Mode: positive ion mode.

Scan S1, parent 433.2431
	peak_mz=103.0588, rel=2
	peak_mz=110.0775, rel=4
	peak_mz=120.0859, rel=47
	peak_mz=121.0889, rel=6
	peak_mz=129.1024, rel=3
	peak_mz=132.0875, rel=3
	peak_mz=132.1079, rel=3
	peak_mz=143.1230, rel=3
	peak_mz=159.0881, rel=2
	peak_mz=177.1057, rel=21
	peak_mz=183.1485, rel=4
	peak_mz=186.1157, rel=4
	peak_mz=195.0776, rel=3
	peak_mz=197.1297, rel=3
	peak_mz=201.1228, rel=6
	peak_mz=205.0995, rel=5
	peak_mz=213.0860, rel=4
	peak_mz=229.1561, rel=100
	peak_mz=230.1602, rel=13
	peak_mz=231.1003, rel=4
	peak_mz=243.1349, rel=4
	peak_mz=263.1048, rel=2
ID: Likely formula C22H32N4O5 ([M+H]+, ion C22H33N4O5+). Observed at 203 s.
Candidates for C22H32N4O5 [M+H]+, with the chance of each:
CCC(C)C(NC(=O)C1CCCN1C(=O)C(Cc1ccccc1)NC(=O)CN)C(=O)O (in silico) 7%
CC(C)CC(NC(=O)C1CCCN1C(=O)C(Cc1ccccc1)NC(=O)CN)C(=O)O (in silico) 3%
not listed 90%
Peak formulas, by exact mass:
229.1561 C11H21N2O3+
205.0995 C11H13N2O2+
201.1228 C9H17N2O3+

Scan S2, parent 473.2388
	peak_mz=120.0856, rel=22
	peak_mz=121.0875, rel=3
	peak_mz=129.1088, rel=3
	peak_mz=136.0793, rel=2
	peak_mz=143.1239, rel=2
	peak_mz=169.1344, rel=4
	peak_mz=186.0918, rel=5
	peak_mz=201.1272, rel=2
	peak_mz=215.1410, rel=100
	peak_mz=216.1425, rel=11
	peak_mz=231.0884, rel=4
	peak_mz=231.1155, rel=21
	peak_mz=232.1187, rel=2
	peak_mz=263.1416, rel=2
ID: The ion is C24H33N4O6+. Observed at 215 s.
Peak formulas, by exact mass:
231.1155 C13H15N2O2+
215.1410 C10H19N2O3+
186.0918 C12H12NO+
169.1344 C9H17N2O+

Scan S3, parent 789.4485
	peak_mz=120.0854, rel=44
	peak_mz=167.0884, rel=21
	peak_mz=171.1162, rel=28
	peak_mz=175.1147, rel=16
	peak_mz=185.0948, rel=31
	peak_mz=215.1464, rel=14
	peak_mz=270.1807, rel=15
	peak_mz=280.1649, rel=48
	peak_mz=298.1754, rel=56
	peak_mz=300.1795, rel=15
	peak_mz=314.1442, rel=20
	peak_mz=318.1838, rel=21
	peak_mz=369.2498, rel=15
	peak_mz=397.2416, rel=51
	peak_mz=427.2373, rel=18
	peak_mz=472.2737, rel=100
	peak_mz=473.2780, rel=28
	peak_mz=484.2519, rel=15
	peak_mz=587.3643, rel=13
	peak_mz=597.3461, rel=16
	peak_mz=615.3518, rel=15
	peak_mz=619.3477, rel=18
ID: Likely formula C38H60N8O10 ([M+H]+, ion C38H61N8O10+). Observed at 215 s.
Peak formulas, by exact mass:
484.2519 C20H34N7O7+
318.1838 C17H24N3O3+

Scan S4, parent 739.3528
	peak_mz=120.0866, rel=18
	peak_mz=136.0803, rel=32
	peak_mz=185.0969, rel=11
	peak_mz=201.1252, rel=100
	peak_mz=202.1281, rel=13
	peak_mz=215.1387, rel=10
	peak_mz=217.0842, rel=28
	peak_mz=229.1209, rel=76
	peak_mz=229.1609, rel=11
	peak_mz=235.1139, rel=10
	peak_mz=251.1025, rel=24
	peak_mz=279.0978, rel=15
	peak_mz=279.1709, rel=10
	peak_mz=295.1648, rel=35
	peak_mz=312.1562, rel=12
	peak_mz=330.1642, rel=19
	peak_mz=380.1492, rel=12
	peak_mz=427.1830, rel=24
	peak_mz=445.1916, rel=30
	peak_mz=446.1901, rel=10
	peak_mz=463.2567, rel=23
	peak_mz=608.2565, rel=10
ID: Likely formula C33H50N6O13 ([M+H]+, ion C33H51N6O13+). Class: Polypeptides. Observed at 217 s.
Peak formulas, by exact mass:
608.2565 C27H38N5O11+ (C6H13NO2 lost)
312.1562 C14H22N3O5+
279.1709 C15H23N2O3+
279.0978 C13H15N2O5+
235.1139 C17H15O+
229.1609 C16H21O+
201.1252 C9H17N2O3+
185.0969 C13H13O+

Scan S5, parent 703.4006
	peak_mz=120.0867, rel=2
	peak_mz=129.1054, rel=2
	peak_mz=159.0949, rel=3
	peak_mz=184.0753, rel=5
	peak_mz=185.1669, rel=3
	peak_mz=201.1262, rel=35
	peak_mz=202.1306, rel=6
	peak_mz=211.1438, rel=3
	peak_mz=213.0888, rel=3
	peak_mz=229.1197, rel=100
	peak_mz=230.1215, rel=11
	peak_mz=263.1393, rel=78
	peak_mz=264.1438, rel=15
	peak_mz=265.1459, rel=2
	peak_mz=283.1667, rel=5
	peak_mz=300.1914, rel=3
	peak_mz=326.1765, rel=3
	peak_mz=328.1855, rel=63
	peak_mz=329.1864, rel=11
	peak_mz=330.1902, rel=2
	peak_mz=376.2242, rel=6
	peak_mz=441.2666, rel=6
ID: Likely formula C35H54N6O9 ([M+H]+, ion C35H55N6O9+). Observed at 239 s.
Peak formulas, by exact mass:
376.2242 C20H30N3O4+
263.1393 C14H19N2O3+

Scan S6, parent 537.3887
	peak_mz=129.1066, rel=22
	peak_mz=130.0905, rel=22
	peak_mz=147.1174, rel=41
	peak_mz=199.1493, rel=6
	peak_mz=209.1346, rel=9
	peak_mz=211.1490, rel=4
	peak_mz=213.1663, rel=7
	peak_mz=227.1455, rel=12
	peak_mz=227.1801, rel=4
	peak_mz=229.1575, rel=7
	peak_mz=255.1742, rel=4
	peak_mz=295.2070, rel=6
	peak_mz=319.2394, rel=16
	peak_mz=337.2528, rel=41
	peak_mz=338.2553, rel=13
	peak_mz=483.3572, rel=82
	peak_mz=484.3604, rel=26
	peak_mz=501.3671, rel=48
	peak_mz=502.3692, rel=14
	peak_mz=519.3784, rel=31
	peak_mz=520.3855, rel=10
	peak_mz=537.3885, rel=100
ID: Neutral formula C30H52N2O6 ([M+H]+); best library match Lys-CA, SMILES OC1CCC2(C)C(C1)CC(O)C1C2CC(O)C2(C)C(C(C)CCC(=O)NC(CCCCN)C(=O)O)CCC12. Observed at 243 s.
Peak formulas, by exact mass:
537.3885 C30H53N2O6+ precursor
519.3784 C30H51N2O5+ (H2O lost)
501.3671 C30H49N2O4+ (2 H2O lost)
337.2528 C19H33N2O3+
319.2394 C19H31N2O2+
295.2070 C21H27O+
255.1742 C18H23O+
229.1575 C11H21N2O3+
227.1801 C17H23+
227.1455 C16H19O+
213.1663 C16H21+
211.1490 C16H19+
209.1346 C16H17+
199.1493 C15H19+
147.1174 C11H15+

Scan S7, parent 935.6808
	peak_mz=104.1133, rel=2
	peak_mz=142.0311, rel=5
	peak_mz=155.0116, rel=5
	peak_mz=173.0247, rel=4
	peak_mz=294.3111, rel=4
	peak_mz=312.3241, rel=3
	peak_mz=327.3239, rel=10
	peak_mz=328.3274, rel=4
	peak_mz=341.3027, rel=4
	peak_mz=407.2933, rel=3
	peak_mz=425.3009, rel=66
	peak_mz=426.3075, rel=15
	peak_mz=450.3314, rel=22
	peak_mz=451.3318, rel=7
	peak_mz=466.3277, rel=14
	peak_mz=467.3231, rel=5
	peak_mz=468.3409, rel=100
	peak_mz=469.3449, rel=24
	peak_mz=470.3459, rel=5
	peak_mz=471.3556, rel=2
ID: The ion is C46H101N2O12P2+. Class: Glycerophospholipids. Observed at 390 s.
Peak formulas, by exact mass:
155.0116 C3H8O5P+

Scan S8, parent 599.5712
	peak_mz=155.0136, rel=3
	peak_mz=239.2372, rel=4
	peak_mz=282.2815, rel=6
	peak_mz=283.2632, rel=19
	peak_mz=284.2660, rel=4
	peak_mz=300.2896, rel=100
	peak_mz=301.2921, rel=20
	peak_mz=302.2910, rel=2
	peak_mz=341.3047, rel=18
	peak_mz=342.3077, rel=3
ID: The ion is C36H75N2O4+. Observed at 403 s.
Peak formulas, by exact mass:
341.3047 C21H41O3+
300.2896 C18H38NO2+
283.2632 C18H35O2+
282.2815 C18H36NO+

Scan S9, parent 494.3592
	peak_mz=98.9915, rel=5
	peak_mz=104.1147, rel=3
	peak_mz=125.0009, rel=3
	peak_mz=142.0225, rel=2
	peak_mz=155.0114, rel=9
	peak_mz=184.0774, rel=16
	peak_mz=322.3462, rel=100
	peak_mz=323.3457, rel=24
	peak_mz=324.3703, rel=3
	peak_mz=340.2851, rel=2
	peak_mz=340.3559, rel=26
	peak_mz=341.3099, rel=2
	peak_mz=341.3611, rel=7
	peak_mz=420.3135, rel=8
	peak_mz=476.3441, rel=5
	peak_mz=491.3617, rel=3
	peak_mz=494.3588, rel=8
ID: Lipid LPE O-20:1 (C25H52NO6P, [M+H]+); chains and positions are not fixed. Observed at 428 s.
Peak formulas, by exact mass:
494.3588 C25H53NO6P+ precursor
322.3462 C22H44N+ (C3H9O6P lost)
155.0114 C3H8O5P+

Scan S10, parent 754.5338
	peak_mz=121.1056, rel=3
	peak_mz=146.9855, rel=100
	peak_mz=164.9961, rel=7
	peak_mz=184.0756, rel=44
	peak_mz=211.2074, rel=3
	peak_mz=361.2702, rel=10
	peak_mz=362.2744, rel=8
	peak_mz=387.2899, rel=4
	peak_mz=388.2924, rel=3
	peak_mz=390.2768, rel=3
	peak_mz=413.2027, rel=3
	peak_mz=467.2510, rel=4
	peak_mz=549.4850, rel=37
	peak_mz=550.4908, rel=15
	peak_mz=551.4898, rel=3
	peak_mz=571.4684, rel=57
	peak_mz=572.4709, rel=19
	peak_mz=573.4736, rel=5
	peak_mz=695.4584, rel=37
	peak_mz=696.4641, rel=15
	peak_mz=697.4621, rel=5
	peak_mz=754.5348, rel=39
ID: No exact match. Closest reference: PC 34:1 ([M+Na]+ 782.5670), shifted by -28.0313 (-C2H4). (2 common, 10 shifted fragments) Ion C40H78NNaO8P+, neutral C40H78NO8P. The link is tentative. Observed at 464 s.
Peak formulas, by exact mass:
754.5348 C40H78NNaO8P+ precursor
146.9855 C4H4O4P+

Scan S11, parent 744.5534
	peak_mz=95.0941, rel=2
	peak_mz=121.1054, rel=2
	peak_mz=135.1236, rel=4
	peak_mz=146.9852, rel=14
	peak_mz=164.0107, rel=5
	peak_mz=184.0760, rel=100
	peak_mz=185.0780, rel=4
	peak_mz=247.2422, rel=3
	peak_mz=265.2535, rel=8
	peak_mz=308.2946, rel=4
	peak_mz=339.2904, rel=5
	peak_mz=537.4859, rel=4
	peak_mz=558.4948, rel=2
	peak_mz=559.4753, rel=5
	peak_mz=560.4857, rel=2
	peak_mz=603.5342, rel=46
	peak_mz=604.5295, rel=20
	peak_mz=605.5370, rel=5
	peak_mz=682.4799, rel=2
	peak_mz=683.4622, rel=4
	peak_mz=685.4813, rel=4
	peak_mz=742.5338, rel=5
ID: The ion is C41H79NO8P+. Class: Glycerophospholipids. Observed at 506 s.
Peak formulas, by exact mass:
685.4813 C38H70O8P+ (C3H9N lost)
603.5342 C39H71O4+ (C2H8NO4P lost)
559.4753 C36H63O4+ (C5H16NO4P lost)
339.2904 C21H39O3+
265.2535 C18H33O+
184.0760 C12H10NO+
164.0107 C4H7NO4P+
146.9852 C4H4O4P+

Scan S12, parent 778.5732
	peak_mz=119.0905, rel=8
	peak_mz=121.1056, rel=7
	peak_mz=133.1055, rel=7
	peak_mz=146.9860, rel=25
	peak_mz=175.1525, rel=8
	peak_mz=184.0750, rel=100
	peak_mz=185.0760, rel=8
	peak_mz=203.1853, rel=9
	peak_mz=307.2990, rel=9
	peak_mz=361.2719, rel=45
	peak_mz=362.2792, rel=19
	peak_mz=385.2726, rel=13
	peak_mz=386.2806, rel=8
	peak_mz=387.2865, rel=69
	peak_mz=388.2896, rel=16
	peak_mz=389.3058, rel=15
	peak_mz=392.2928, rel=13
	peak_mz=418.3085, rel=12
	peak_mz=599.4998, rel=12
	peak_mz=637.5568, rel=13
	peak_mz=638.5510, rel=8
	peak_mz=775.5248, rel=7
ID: The ion is C45H81NO7P+. Observed at 557 s.
Peak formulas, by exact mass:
418.3085 C22H45NO4P+
392.2928 C20H43NO4P+
389.3058 C25H41O3+
386.2806 C21H41NO3P+
307.2990 C21H39O+
146.9860 C4H4O4P+

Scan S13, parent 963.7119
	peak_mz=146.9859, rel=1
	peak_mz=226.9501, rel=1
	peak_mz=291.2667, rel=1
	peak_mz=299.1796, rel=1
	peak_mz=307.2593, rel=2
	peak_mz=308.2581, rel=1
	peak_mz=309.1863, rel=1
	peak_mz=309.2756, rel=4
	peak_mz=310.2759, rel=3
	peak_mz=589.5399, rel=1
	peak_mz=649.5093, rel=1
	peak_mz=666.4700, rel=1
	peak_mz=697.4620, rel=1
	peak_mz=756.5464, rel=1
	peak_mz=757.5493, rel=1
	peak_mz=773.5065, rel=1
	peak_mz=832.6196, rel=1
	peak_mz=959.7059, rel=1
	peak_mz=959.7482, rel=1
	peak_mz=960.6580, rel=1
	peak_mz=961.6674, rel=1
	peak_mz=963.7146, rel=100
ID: Unknown. Observed at 598 s.

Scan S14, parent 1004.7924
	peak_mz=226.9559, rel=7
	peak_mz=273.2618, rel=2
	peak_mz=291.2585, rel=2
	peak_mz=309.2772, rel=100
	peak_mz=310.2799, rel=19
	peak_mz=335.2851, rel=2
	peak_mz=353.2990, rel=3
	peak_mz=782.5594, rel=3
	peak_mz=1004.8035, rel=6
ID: Unknown. Observed at 621 s.

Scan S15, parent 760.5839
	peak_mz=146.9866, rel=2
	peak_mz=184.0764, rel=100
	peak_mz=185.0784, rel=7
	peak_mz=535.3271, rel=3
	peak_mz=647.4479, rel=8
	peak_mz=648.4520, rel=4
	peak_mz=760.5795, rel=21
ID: Likely formula C42H82NO8P ([M+H]+, ion C42H83NO8P+). Observed at 626 s.
Peak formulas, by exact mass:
760.5795 C42H83NO8P+ precursor
184.0764 C12H10NO+

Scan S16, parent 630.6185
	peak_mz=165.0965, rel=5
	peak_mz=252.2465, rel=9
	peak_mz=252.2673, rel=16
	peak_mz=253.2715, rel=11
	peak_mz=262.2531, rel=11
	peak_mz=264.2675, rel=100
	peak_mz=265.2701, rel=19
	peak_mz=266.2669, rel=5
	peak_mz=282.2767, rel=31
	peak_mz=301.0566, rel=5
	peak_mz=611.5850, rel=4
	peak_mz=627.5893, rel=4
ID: Lipid: Cer 18:1;O2/24:1 (C42H81NO3, [M+H-H2O]+). Double-bond positions are not determined. Observed at 694 s.
Peak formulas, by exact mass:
262.2531 C18H32N+

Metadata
Source given for the study: animalia
MS platform: maXis
Preparation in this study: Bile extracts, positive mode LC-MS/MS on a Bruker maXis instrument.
Method: positive mode LC-MS/MS, maXis
Material: bile
Study: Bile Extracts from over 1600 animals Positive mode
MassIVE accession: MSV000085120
